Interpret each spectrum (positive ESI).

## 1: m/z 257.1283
# abundant (> 50 %)
91.0542 [C7H7+]
# less abundant (15–50 %)
229.1340 [C14H17N2O+ (CO lost)]; 132.0809 [C9H10N+]
# low abundance (≤ 15 %)
257.1286 [C15H17N2O2+ precursor]; 230.1373; 133.0843; 92.0577; 65.0384
Composition C15H17N2O2+; not identified further. (p = 1.00). Retention time: 419 s.

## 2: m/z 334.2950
# abundant (> 50 %)
334.2951 [C18H40NO4+ precursor]
# less abundant (15–50 %)
272.2583 [C16H34NO2+ (C2H6O2 lost)]
# low abundance (≤ 15 %)
316.2864; 273.2626; 229.2323; 228.2334 [C14H30NO+]; 173.0235; 151.1120 [C10H15O+]; 146.1187; 132.0820; 102.0919 [C5H12NO+]; 95.0592; 88.0760 [C4H10NO+]; 86.0967 [C5H12N+]; 84.0802 [C5H10N+]; 83.0490 [C5H7O+]; 71.0682; 70.0653 [C4H8N+]
Tentative composition C18H40NO4+. (p = 0.79). Retention time: 421 s.

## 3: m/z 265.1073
# abundant (> 50 %)
247.0967 [C14H15O4+ (H2O lost)]
# less abundant (15–50 %)
219.0662 [C12H11O4+ (C2H6O lost)]; 148.0526 [C9H8O2+•]
# low abundance (≤ 15 %)
248.0997; 247.0607; 204.0778; 191.0702 [C11H11O3+ (C3H6O2 lost)]; 165.0746; 161.0598 [C10H9O2+]; 147.0801; 144.0580; 133.0645 [C9H9O+]; 133.0284 [C8H5O2+]; 119.0497 [C8H7O+]; 117.0696 [C9H9+]; 116.0615; 115.0542 [C9H7+]; 91.0539 [C7H7+]
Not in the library, but it fragments like Talacoumarin A (COc1cc(O)c2oc(=O)c(CC(C)O)cc2c1) offset by +14.0157 = +CH2. Formula C14H16O5, [M+H]+. Treat the relationship as a lead only. Retention time: 422 s.

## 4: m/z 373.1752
# abundant (> 50 %)
289.1180 [C15H17N2O4+ (C5H8O lost)]
# less abundant (15–50 %)
290.1023 [C15H16NO5+ (C5H9N lost)]; 272.0917 [C15H14NO4+]; 210.0549 [C13H8NO2+]; 142.0651 [C10H8N+]
# low abundance (≤ 15 %)
291.1060; 273.0951; 211.0585; 200.0707 [C12H10NO2+]; 183.0648; 182.0601 [C12H8NO+]; 169.0526; 159.0443; 155.0501; 154.0651 [C11H8N+]; 122.0236; 115.0544; 103.0543
Likely formula C20H24N2O5 ([M+H]+, ion C20H25N2O5+). (p = 0.92). Retention time: 430 s.
Possible structures for C20H24N2O5 [M+H]+ (probability): CC(C)CC(=O)NCCn1cc(C(=O)O)c(=O)cc1C(O)c1ccccc1: 0.08 | Penipyridone F, CC(C)CC(=O)NC(=O)c1cn(CCO)c(C(O)c2ccccc2)cc1=O: 0.08 | CC(C)CC(=O)OC(c1ccccc1)c1cc(=O)c(C(N)=O)cn1CCO: 0.06 | something else: 0.78

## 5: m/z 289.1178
# abundant (> 50 %)
272.0920 [C15H14NO4+ (NH3 lost)]; 154.0659 [C11H8N+]
# less abundant (15–50 %)
289.1179 [C15H17N2O4+ precursor]; 273.0947; 210.0543 [C13H8NO2+ (C2H9NO2 lost)]; 155.0612 [C10H7N2+]; 142.0662; 115.0547 [C9H7+]; 103.0545 [C8H7+]
# low abundance (≤ 15 %)
200.0711 [C12H10NO2+ (C3H7NO2 lost)]; 182.0599 [C12H8NO+]; 145.0651 [C10H9O+]; 130.0653 [C9H8N+]; 128.0507; 127.0549 [C10H7+]; 122.0242 [C6H4NO2+]; 91.0539 [C7H7+]; 79.0543 [C6H7+]
Composition C15H17N2O4+; not identified further. (p = 0.96) May be an in-source fragment of scan 4. Retention time: 431 s.

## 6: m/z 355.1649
# abundant (> 50 %)
271.1077 [C15H15N2O3+ (C5H8O lost)]
# less abundant (15–50 %)
272.0923 [C15H14NO4+ (C5H9N lost)]; 254.0815 [C15H12NO3+]
# low abundance (≤ 15 %)
273.0965; 255.0847; 242.0765; 241.0735; 226.0866 [C14H12NO2+]; 213.0783; 210.0553; 200.0714 [C12H10NO2+]; 198.0919 [C13H12NO+]; 197.0473; 183.0673; 182.0611 [C12H8NO+]; 169.0531; 155.0692; 154.0654 [C11H8N+]
Likely formula C20H22N2O4 ([M+H]+, ion C20H23N2O4+). (p = 0.98). Retention time: 431 s.

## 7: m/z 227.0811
# abundant (> 50 %)
210.0547 [C13H8NO2+ (NH3 lost)]
# less abundant (15–50 %)
166.0664; 155.0671; 154.0653 [C11H8N+ (C2H3NO2 lost)]; 153.0570 [C11H7N+•]; 139.0551 [C11H7+ (C2H4N2O2 lost)]; 128.0819; 128.0492 [C9H6N+ (C4H5NO2 lost)]; 127.0534 [C10H7+]; 115.0545 [C9H7+]; 112.0522; 103.0543 [C8H7+]
# low abundance (≤ 15 %)
182.0599 [C12H8NO+ (CH3NO lost)]; 140.0521; 130.0653 [C9H8N+ (C4H3NO2 lost)]; 126.0462 [C10H6+•]; 124.0386 [C6H6NO2+]; 113.0585
Likely formula C13H10N2O2 ([M+H]+, ion C13H11N2O2+). (p = 0.93). Retention time: 435 s.

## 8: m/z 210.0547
# abundant (> 50 %)
210.0558 [C13H8NO2+ precursor]; 182.0597 [C12H8NO+ (CO lost)]; 166.0660 [C12H8N+ (CO2 lost)]; 154.0659 [C11H8N+ (C2O2 lost)]
# less abundant (15–50 %)
155.0611; 153.0565 [C11H7N+•]; 142.0650; 139.0551 [C11H7+ (C2HNO2 lost)]; 128.0498 [C9H6N+ (C4H2O2 lost)]; 127.0554; 126.0460 [C10H6+•]; 115.0548; 103.0545; 91.0553; 70.0656
# low abundance (≤ 15 %)
200.0702; 151.0748; 77.0388
Composition C13H8NO2+; not identified further. (p = 0.98). Retention time: 437 s.

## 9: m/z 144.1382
# abundant (> 50 %)
144.1390 [C8H18NO+ precursor]; 88.0759 [C4H10NO+ (C4H8 lost)]
# less abundant (15–50 %)
102.0918 [C5H12NO+ (C3H6 lost)]; 74.0608 [C3H8NO+ (C5H10 lost)]
# low abundance (≤ 15 %)
128.0694; 127.0272; 116.1075 [C6H14NO+ (C2H4 lost)]; 116.0575; 115.0548; 113.0704; 101.0450; 97.0422; 87.0635; 85.0751; 84.0810 [C5H10N+ (C3H8O lost)]; 84.0442; 70.0645 [C4H8N+ (C4H10O lost)]; 69.0702 [C5H9+ (C3H9NO lost)]
Composition C8H18NO+; not identified further. (p = 0.98). Retention time: 438 s.
Possible structures for C8H17NO [M+H]+ (probability): Octanamide, CCCCCCCC(N)=O: 0.38 | 6-methylheptanamide, CC(C)CCCCC(N)=O: 0.03 | something else: 0.59

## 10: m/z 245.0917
# abundant (> 50 %)
228.0659 [C13H10NO3+ (NH3 lost)]; 210.0555 [C13H8NO2+ (H2O + NH3 lost)]
# less abundant (15–50 %)
166.0655 [C12H8N+ (CH5NO3 lost)]; 155.0623; 154.0656 [C11H8N+ (C2H5NO3 lost)]; 139.0544 [C11H7+]; 128.0503 [C9H6N+]; 127.0546 [C10H7+]; 103.0544 [C8H7+]; 100.0758
# low abundance (≤ 15 %)
229.0686; 227.0818 [C13H11N2O2+ (H2O lost)]; 211.0588; 182.0604 [C12H8NO+ (CH5NO2 lost)]; 153.0577; 145.0652 [C10H9O+]; 140.0509; 115.0542 [C9H7+]
Tentative composition C13H13N2O3+. (p = 0.76). Retention time: 441 s.

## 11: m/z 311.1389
# abundant (> 50 %)
228.0657 [C13H10NO3+ (C5H9N lost)]; 227.0817 [C13H11N2O2+ (C5H8O lost)]; 154.0655 [C11H8N+]
# less abundant (15–50 %)
283.1452 [C17H19N2O2+ (CO lost)]; 210.0550 [C13H8NO2+]; 197.0487; 182.0597 [C12H8NO+]
# low abundance (≤ 15 %)
284.1544; 205.0949; 169.0531 [C11H7NO+•]; 167.0718; 155.0500 [C11H7O+]; 136.0762 [C8H10NO+]; 119.0864 [C9H11+]; 115.0545 [C9H7+]; 108.0809 [C7H10N+]; 91.0540 [C7H7+]; 85.0645 [C5H9O+]
Likely formula C18H18N2O3 ([M+H]+, ion C18H19N2O3+). (p = 0.93). Retention time: 443 s.

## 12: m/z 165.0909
# abundant (> 50 %)
117.0708 [C9H9+ (CH4O2 lost)]; 115.0554; 107.0850 [C8H11+ (C2H2O2 lost)]; 105.0692 [C8H9+ (C2H4O2 lost)]; 91.0542 [C7H7+ (C3H6O2 lost)]
# less abundant (15–50 %)
165.0911 [C10H13O2+ precursor]; 149.0251; 146.0679; 144.9563; 139.9502; 136.9550; 135.0796 [C9H11O+ (CH2O lost)]; 107.0572; 103.0549 [C8H7+ (C2H6O2 lost)]; 89.0382 [C7H5+ (C3H8O2 lost)]; 85.0352; 79.0544 [C6H7+ (C4H6O2 lost)]; 73.9304
Composition C10H13O2+; not identified further. (p = 1.00). Retention time: 453 s.
Possible structures for C10H12O2 [M+H]+ (probability): O-Cresyl glycidyl ether, Cc1ccccc1OCC1CO1: 0.25 | (6-methyl-1,3-dihydro-2-benzofuran-5-yl)methanol, Cc1cc2c(cc1CO)COC2: 0.04 | something else: 0.71

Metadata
Source: Talaromyces amestolkiae
MS platform: impact II
Preparation in this study: Fungal extracts analyzed on a Bruker Impact II QTOF mass spectrometer.
Material: fungal extract
Dataset: Set of Amazonian fungal strains part 3
